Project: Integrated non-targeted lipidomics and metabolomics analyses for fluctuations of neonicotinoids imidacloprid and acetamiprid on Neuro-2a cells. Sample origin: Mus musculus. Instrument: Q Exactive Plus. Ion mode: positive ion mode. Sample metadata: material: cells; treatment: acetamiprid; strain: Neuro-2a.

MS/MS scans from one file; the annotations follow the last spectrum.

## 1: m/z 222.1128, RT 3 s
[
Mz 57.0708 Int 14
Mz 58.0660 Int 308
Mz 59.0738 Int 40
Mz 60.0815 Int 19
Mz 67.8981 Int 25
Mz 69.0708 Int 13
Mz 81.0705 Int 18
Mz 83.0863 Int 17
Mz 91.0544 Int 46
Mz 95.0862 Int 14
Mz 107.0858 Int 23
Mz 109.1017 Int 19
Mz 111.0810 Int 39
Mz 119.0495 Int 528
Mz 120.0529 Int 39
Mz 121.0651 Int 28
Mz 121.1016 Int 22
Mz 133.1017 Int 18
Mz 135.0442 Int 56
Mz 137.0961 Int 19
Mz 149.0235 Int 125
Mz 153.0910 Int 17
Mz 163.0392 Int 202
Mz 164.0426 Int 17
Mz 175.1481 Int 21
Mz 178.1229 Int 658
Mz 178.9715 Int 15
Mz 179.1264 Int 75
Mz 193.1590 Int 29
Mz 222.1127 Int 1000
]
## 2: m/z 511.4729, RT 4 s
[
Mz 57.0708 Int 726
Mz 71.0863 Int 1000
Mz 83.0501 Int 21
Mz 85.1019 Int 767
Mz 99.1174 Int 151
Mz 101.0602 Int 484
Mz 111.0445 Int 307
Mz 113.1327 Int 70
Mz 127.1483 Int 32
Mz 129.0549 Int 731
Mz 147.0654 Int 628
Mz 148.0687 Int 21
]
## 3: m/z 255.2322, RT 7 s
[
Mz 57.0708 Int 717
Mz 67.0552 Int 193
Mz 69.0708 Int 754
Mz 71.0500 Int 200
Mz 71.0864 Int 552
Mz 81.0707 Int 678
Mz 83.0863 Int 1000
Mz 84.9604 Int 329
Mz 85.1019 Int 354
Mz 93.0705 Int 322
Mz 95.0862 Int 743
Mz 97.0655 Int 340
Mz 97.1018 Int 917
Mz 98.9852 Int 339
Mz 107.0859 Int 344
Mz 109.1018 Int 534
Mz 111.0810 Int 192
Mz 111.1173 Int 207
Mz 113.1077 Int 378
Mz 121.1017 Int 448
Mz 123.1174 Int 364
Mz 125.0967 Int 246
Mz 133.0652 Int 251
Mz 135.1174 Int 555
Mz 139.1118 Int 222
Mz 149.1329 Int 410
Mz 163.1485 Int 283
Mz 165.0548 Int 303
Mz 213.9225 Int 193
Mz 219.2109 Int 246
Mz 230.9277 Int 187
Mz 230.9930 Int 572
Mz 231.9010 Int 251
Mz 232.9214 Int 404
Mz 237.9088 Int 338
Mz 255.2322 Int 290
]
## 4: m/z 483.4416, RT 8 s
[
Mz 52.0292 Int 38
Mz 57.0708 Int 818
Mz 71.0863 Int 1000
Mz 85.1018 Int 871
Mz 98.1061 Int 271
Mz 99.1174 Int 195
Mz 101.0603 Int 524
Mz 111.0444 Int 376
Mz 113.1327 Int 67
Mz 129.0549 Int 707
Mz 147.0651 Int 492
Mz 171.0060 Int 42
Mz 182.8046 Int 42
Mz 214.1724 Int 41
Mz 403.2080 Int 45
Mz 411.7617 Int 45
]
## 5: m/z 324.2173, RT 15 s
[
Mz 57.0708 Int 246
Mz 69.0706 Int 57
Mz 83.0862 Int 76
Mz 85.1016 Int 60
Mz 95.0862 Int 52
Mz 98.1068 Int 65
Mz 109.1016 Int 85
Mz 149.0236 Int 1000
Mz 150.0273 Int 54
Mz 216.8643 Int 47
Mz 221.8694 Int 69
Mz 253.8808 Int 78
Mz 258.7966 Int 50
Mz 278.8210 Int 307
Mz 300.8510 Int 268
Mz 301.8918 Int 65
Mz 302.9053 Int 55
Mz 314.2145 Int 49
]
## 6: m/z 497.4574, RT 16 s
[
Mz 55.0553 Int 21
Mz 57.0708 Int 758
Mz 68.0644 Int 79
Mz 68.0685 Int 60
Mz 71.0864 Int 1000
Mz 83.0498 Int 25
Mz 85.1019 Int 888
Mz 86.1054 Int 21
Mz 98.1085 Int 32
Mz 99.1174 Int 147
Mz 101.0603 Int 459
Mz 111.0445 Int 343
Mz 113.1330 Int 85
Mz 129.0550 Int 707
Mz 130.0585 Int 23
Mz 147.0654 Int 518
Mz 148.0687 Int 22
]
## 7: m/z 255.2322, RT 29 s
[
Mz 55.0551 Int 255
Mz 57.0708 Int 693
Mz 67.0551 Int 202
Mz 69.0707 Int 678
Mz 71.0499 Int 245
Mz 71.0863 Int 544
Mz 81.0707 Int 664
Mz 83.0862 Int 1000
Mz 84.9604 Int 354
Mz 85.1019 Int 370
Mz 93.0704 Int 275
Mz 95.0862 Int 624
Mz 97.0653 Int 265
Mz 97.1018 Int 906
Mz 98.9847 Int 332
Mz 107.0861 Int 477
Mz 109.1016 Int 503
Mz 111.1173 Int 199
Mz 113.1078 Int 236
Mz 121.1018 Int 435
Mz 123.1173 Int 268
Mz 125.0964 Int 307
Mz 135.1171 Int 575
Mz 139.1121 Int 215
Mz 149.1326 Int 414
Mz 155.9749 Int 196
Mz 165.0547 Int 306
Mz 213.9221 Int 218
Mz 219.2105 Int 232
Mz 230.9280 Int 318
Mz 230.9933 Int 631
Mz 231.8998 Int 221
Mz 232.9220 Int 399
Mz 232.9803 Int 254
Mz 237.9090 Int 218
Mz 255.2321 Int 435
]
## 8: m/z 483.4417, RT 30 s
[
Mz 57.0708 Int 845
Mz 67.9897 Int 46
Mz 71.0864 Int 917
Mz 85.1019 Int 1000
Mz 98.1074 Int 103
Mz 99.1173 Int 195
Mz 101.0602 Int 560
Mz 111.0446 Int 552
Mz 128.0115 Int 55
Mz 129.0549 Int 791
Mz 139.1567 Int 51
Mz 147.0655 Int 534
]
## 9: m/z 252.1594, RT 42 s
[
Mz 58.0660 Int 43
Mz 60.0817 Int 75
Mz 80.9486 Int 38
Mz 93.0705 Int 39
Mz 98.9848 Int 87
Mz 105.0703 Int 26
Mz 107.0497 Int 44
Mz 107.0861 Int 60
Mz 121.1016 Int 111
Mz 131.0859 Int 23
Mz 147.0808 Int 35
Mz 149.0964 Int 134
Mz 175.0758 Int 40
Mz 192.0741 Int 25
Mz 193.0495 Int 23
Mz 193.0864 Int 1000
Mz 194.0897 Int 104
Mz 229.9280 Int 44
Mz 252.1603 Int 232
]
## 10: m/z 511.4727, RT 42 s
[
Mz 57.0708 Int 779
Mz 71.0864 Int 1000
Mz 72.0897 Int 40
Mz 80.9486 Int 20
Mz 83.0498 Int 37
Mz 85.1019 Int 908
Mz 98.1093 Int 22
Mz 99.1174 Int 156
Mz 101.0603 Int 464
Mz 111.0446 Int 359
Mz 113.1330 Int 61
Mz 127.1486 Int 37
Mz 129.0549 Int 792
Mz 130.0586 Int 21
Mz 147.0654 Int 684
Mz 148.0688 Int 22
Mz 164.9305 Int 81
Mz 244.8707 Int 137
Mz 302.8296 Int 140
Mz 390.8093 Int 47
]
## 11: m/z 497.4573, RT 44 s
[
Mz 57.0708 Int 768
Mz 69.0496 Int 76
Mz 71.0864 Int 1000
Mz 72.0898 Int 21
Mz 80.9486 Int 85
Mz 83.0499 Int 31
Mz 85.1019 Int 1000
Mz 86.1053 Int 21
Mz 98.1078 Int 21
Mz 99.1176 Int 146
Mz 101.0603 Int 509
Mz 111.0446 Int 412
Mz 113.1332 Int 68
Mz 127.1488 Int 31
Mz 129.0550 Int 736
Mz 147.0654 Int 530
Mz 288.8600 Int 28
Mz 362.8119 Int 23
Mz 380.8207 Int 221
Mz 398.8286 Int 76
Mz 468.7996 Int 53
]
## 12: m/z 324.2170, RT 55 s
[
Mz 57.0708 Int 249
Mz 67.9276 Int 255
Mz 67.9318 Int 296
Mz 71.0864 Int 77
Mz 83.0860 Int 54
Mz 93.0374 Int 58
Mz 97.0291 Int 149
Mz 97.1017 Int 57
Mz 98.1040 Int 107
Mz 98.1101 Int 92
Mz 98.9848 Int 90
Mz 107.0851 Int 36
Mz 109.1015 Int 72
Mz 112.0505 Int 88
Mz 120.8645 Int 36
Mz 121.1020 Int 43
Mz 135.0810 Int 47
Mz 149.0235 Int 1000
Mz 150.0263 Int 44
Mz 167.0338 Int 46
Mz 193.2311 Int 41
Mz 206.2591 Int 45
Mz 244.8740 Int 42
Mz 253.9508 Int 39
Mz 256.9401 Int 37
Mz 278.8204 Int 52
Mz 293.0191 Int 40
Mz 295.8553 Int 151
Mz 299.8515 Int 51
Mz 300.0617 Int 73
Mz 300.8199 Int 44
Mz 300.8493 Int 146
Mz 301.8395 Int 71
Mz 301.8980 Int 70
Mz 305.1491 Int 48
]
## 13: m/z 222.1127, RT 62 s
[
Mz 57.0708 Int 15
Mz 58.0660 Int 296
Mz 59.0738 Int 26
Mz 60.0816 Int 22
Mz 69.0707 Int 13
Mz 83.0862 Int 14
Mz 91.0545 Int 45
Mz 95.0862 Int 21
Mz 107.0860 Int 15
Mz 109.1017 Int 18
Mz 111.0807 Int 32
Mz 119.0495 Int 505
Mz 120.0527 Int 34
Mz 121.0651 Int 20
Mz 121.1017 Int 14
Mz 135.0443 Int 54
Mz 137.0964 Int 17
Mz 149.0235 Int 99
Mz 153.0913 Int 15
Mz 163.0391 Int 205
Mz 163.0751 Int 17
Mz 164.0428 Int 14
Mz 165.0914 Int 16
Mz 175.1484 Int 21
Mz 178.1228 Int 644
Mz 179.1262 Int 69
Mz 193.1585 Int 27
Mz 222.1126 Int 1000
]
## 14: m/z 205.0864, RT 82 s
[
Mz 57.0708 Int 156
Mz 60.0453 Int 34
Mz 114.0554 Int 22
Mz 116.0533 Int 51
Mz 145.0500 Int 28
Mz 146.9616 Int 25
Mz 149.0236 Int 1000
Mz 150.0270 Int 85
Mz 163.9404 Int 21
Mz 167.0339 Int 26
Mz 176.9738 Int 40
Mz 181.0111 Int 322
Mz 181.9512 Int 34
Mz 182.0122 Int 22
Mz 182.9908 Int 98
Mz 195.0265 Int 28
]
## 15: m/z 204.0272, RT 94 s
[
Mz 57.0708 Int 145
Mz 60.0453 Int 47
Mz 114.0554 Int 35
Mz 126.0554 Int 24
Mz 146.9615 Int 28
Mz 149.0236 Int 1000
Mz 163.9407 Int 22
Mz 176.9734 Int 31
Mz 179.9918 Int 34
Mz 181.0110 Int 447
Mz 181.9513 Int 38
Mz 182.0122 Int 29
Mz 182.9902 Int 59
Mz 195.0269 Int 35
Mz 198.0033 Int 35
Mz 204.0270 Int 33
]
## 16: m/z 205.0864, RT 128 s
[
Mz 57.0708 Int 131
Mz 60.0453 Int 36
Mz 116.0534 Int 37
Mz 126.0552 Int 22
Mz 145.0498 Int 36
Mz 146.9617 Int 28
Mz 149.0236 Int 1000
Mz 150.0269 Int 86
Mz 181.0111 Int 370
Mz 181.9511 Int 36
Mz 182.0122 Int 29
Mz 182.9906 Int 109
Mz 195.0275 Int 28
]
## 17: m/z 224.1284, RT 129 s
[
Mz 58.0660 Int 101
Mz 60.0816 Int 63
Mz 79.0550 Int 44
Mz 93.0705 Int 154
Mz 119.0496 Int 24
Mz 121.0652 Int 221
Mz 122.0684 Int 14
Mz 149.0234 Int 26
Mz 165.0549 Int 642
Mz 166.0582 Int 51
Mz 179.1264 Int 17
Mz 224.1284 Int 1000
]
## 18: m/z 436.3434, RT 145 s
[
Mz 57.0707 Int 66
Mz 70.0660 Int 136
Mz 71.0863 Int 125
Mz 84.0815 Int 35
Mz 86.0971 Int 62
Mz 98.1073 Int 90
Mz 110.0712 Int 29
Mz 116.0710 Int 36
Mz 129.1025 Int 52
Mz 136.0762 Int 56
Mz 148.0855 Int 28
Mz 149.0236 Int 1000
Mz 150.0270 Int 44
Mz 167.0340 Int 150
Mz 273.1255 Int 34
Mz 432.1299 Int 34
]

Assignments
1 (222.1128): The ion is C12H16NO3+.
Candidates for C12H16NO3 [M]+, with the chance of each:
- C[N+](C)(C)CC(=O)c1ccc(C(=O)O)cc1 (in silico) (0.09)
- C[N+](C)(C)C(C(=O)O)C(=O)c1ccccc1 (in silico) (0.07)
- not listed (0.84)
2 (511.4729): The ion is C32H63O4+. Likely class: Fatty Acyls.
3 (255.2322): Fragments: 97.1018 C7H13+, 83.0863 C6H11+, 69.0708 C5H9+. The ion is C16H31O2+. Likely class: Fatty Acyls. May be an in-source fragment.
4 (483.4416): C30H59O4+; most likely C30H58O4 as [M+H]+. No structure assigned. Likely class: Fatty Acyls.
Candidates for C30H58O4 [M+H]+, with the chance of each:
- bis(10-methylundecyl) hexanedioate, CC(C)CCCCCCCCCOC(=O)CCCCC(=O)OCCCCCCCCCC(C)C (0.24)
- didodecyl hexanedioate, CCCCCCCCCCCCOC(=O)CCCCC(=O)OCCCCCCCCCCCC (0.09)
- bis(2-ethyldecyl) hexanedioate, CCCCCCCCC(CC)COC(=O)CCCCC(=O)OCC(CC)CCCCCCCC (0.05)
- bis(2-butyloctyl) hexanedioate, CCCCCCC(CCCC)COC(=O)CCCCC(=O)OCC(CCCC)CCCCCC (0.04)
- not listed (0.58)
5 (324.2173): C18H30NO4+; most likely C18H26O4 as [M+NH4]+. No structure assigned. Likely class: Benzene and substituted derivatives.
Candidates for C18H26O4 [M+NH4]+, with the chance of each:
- Decyl hydrogen phthalate, CCCCCCCCCCOC(=O)c1ccccc1C(=O)O (0.06)
- Dipentyl phthalate, CCCCCOC(=O)c1ccccc1C(=O)OCCCCC (0.05)
- Monoisodecyl phthalate, CC(C)CCCCCCCOC(=O)c1ccccc1C(=O)O (0.03)
- not listed (0.86)
6 (497.4574): C31H61O4+ fits the precursor and fragments; [M+H]+ of C31H60O4. Structure not assigned.
7 (255.2322): The ion is C16H31O2+. Likely class: Fatty Acyls. May be an in-source fragment.
8 (483.4417): Fragments: 85.1019 C6H13+, 71.0864 C5H11+. The ion is C30H59O4+. Likely class: Fatty Acyls.
9 (252.1594): The ion is C14H22NO3+.
10 (511.4727): Assigned ions: 129.0549 C6H9O3+, 85.1019 C6H13+, 71.0864 C5H11+. The ion is C32H63O4+.
11 (497.4573): Level 4: C31H60O4 | [M+H]+.
12 (324.2170): The ion is C18H30NO4+. Likely class: Benzene and substituted derivatives.
13 (222.1127): The ion is C12H16NO3+.
Candidates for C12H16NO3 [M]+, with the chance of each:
- C[N+](C)(C)CC(=O)c1ccc(C(=O)O)cc1 (in silico) (0.09)
- C[N+](C)(C)C(C(=O)O)C(=O)c1ccccc1 (in silico) (0.07)
- not listed (0.84)
14 (205.0864): The ion is C12H13O3+.
Candidates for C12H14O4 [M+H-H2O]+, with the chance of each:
- Diethyl phthalate, CCOC(=O)c1ccccc1C(=O)OCC (0.19)
- Monobutyl phthalate, CCCCOC(=O)c1ccccc1C(=O)O (0.07)
- not listed (0.74)
15 (204.0272): Unknown.
16 (205.0864): Peaks explained: 149.0236 C8H5O3+, 57.0708 C4H9+. The ion is C12H13O3+.
Candidates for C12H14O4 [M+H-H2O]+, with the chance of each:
- Diethyl phthalate, CCOC(=O)c1ccccc1C(=O)OCC (0.16)
- Monobutyl phthalate, CCCCOC(=O)c1ccccc1C(=O)O (0.09)
- not listed (0.75)
17 (224.1284): The ion is C12H18NO3+.
18 (436.3434): C26H46NO4+; most likely C26H42O4 as [M+NH4]+. No structure assigned. Likely class: Benzene and substituted derivatives.
